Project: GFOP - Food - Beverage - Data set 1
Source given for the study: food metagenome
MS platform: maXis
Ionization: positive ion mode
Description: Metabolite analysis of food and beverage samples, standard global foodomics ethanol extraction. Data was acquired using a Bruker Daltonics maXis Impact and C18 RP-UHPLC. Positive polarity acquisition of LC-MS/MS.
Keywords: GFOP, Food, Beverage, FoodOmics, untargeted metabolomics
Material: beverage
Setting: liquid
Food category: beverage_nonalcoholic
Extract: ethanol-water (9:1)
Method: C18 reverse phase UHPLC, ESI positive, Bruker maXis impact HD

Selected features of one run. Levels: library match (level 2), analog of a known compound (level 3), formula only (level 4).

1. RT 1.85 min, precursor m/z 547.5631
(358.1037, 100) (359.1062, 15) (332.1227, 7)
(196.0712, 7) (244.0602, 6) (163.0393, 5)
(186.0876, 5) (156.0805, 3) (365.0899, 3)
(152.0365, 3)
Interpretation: Unknown.

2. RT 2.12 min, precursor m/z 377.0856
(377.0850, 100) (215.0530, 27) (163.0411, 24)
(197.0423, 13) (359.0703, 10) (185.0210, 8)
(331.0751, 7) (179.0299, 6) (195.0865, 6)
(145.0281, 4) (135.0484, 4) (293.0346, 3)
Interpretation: Chlorogenic Acid, C16H18O9, [M+Na]+, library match (level 2). SMILES O=C(C=Cc1ccc(O)c(O)c1)OC1CC(O)(C(=O)O)CC(O)C1O. Belongs to Organic oxygen compounds / Organooxygen compounds.
Peak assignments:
  377.0850 precursor
  215.0530 C7H12NaO6+
  197.0423 C7H10NaO5+
  185.0210 C9H6NaO3+

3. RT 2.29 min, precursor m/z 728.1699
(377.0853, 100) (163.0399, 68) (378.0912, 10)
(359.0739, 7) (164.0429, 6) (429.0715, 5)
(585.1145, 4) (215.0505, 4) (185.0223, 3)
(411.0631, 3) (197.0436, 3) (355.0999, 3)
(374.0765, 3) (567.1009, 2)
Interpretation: No confident match or formula.

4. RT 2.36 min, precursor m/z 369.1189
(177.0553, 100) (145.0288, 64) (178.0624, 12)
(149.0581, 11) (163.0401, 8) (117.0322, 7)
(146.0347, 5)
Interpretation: 3-O-Feruloylquinic acid, COc1cc(C=CC(=O)OC2CC(O)(C(=O)O)CC(O)C2O)ccc1O or a close isomer (C17H20O9, [M+H]+). Class: Organooxygen compounds. Estimated probability 0.97.
Peak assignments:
  178.0624 C10H10O3+•
  177.0553 C10H9O3+
  163.0401 C9H7O3+
  145.0288 C9H5O2+
Ranked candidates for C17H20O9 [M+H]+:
  3-O-Feruloylquinic acid, COc1cc(C=CC(=O)OC2CC(O)(C(=O)O)CC(O)C2O)ccc1O, p=35%
  COc1ccc(C=CC(=O)OC2CC(O)(C(=O)O)CC(O)C2O)cc1O, p=8%
  4-Feruloylquinic acid, COc1cc(C=CC(=O)OC2C(O)CC(O)(C(=O)O)CC2O)ccc1O, p=4%
  something else, p=53%

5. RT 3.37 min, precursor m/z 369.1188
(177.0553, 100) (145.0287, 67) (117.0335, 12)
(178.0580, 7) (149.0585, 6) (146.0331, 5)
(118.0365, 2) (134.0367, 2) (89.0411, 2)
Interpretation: 3-O-Feruloylquinic acid, COc1cc(C=CC(=O)OC2CC(O)(C(=O)O)CC(O)C2O)ccc1O or a close isomer (C17H20O9, [M+H]+). Class: Organooxygen compounds. Estimated probability 0.95.
Peak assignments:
  177.0553 C10H9O3+
  145.0287 C9H5O2+
  117.0335 C8H5O+
Ranked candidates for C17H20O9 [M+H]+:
  3-O-Feruloylquinic acid, COc1cc(C=CC(=O)OC2CC(O)(C(=O)O)CC(O)C2O)ccc1O, p=41%
  COc1ccc(C=CC(=O)OC2CC(O)(C(=O)O)CC(O)C2O)cc1O, p=8%
  4-Feruloylquinic acid, COc1cc(C=CC(=O)OC2C(O)CC(O)(C(=O)O)CC2O)ccc1O, p=4%
  something else, p=47%

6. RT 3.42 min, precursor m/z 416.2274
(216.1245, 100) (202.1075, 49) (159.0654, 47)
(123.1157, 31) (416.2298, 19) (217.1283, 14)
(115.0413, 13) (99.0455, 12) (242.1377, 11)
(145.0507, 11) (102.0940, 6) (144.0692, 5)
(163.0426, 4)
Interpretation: Ion C20H34NO8+, likely [M+H]+ of C20H33NO8; structure open. Estimated probability 0.98.
Peak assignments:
  416.2298 precursor
  216.1245 C10H18NO4+
  202.1075 C9H16NO4+
  159.0654 C7H11O4+
  145.0507 C6H9O4+
  115.0413 C8H5N+•
  99.0455 C5H7O2+
Ranked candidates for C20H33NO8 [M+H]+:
  COC(=O)CCC(=O)OCCN1C(C)(C)CC(OC(=O)CCC(=O)O)CC1(C)C (in silico), p=17%
  something else, p=83%

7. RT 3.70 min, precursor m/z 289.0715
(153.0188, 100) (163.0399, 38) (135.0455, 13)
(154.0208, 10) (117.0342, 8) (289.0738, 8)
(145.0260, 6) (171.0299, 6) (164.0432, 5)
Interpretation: Putatively Eriodictyol (C15H12O6, [M+H]+): c1(O)cc(O)c2c(c1)OC(c1ccc(O)c(O)c1)CC2=O Ambiguous: O=C1c2cc(O)cc(O)c2OCC1c1ccc(O)c(O)c1 fits too. (Flavonoids).
Peak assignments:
  289.0738 precursor
  163.0399 C9H7O3+
  153.0188 C7H5O4+
  135.0455 C8H7O2+
  117.0342 C8H5O+

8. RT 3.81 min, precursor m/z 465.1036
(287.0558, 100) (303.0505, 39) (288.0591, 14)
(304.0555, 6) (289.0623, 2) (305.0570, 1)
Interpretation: Composition C21H21O12+; not identified further. Class: Flavonoids. Estimated probability 1.00.
Peak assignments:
  303.0505 C15H11O7+
  287.0558 C15H11O6+

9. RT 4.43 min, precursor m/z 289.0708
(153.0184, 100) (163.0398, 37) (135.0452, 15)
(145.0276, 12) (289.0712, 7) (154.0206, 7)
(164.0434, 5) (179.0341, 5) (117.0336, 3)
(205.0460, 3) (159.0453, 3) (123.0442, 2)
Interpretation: [M+H]+, C15H12O6, O=C1CC(c2ccc(O)c(O)c2)Oc2cc(O)cc(O)c21, Eriodictyol [level 2] Alternative with the same formula: O=C1c2cc(O)cc(O)c2OCC1c1ccc(O)c(O)c1. Class: Phenylpropanoids and polyketides > Flavonoids.
Peak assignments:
  289.0712 precursor
  179.0341 C9H7O4+
  163.0398 C9H7O3+
  159.0453 C10H7O2+
  153.0184 C7H5O4+
  135.0452 C8H7O2+
  123.0442 C7H7O2+
  117.0336 C8H5O+

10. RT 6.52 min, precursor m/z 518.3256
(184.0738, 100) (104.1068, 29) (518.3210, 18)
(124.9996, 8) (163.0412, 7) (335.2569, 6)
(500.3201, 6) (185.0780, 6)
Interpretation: lysophosphatidylcholine; LPC 18:3; C26H48NO7P; [M+H]+. The chain is known only by its carbons and double bonds.
Peak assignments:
  518.3210 precursor
  184.0738 C5H15NO4P+
  124.9996 C2H6O4P+
  104.1068 C5H14NO+

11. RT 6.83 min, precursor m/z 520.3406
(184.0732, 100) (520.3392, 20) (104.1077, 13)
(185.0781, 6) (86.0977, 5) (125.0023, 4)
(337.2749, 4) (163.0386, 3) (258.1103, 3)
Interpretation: [M+H]+ of LPC 18:2, C26H50NO7P (rule-based lipid annotation). The chain is known only by its carbons and double bonds.
Peak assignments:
  520.3392 precursor
  184.0732 C5H15NO4P+
  104.1077 C5H14NO+
  86.0977 C5H12N+

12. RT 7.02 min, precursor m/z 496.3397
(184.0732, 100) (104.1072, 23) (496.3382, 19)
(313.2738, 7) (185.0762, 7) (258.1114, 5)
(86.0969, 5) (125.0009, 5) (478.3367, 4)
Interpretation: LPC 16:0, C24H50NO7P, [M+H]+; lysophosphatidylcholine by its class-specific fragments. Branching and the place of the chain on the backbone are not determined.
Peak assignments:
  496.3382 precursor
  313.2738 C19H37O3+
  258.1114 C8H21NO6P+
  184.0732 C5H15NO4P+
  125.0009 C2H6O4P+
  104.1072 C5H14NO+
  86.0969 C5H12N+

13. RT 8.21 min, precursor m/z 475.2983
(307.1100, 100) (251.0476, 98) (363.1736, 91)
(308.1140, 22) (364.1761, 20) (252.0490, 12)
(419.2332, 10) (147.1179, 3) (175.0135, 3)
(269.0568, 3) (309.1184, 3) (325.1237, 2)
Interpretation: Ion C28H44O4P+, likely [M+H]+ of C28H43O4P; structure open. Class: Organic phosphoric acids and derivatives. Estimated probability 0.90.
Peak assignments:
  363.1736 C20H28O4P+
  307.1100 C16H20O4P+
  251.0476 C12H12O4P+
Ranked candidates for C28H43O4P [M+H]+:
  bis(2,4-ditert-butylphenyl) hydrogen phosphate, CC(C)(C)c1ccc(OP(=O)(O)Oc2ccc(C(C)(C)C)cc2C(C)(C)C)c(C(C)(C)C)c1, p=30%
  bis(2,6-ditert-butylphenyl) hydrogen phosphate, CC(C)(C)c1cccc(C(C)(C)C)c1OP(=O)(O)Oc1c(C(C)(C)C)cccc1C(C)(C)C, p=7%
  CC(C)(C)CC(C)(C)c1ccc(OP(=O)(O)Oc2ccc(C(C)(C)CC(C)(C)C)cc2)cc1, p=4%
  bis(3,5-ditert-butylphenyl) hydrogen phosphate, CC(C)(C)c1cc(OP(=O)(O)Oc2cc(C(C)(C)C)cc(C(C)(C)C)c2)cc(C(C)(C)C)c1, p=3%
  something else, p=56%

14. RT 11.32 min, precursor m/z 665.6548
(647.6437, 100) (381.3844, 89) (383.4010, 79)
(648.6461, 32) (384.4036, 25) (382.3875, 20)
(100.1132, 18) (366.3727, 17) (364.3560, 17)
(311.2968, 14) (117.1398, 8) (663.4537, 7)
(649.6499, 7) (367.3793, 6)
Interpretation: Ion C42H85N2O3+, likely [M+H]+ of C42H84N2O3; structure open. Class: Fatty Acyls. Estimated probability 0.99.
Peak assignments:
  647.6437 C42H83N2O2+
  383.4010 C24H51N2O+
  381.3844 C24H49N2O+
  366.3727 C24H48NO+
  311.2968 C20H39O2+
  117.1398 C6H17N2+
  100.1132 C6H14N+
Ranked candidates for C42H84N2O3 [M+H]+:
  CCCCCCCCCCCCCCCCCC(=O)NCCCCCCNC(=O)CCCCCCCCCCC(O)CCCCCC (in silico), p=19%
  something else, p=81%

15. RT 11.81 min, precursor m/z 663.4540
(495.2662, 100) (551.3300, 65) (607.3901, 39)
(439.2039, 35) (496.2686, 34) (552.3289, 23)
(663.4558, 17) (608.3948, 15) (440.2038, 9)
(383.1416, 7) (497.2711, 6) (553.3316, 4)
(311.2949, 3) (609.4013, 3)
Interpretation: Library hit: Tris(2,4-di-tert-butylphenyl)phosphate; C42H63O4P; [M+H]+; CC(C)(C)c1ccc(OP(=O)(Oc2ccc(C(C)(C)C)cc2C(C)(C)C)Oc2ccc(C(C)(C)C)cc2C(C)(C)C)c(C(C)(C)C)c1. Regioisomers cannot be ruled out by MS2. Class: Organic acids and derivatives / Organic phosphoric acids and derivatives.
Peak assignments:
  663.4558 precursor
  607.3901 C38H56O4P+
  551.3300 C34H48O4P+
  495.2662 C30H40O4P+
  439.2039 C26H32O4P+
  383.1416 C22H24O4P+
